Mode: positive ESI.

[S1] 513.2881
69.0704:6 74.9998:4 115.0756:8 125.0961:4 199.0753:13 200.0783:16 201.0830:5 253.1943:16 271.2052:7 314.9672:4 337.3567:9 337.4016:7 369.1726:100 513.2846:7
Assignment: C27H45O7S+; most likely C27H44O7S as [M+H]+. No structure assigned. Likely class: Steroids and steroid derivatives. (p = 0.91). Retention 6.4 min.
Annotated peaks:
  69.0704 C5H9+
  115.0756 C6H11O2+
  125.0961 C8H13O+
  199.0753 C13H11O2+
  253.1943 C19H25+
  271.2052 C19H27O+
  369.1726 C19H29O5S+
  513.2846 C27H45O7S+ precursor

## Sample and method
Organism or sample type: Ochna multiflora
MS platform: Orbitrap Fusion
Material: stem
Setting: botanical garden, adult live plants
Title: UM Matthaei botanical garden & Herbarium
Keywords: Plant peptides
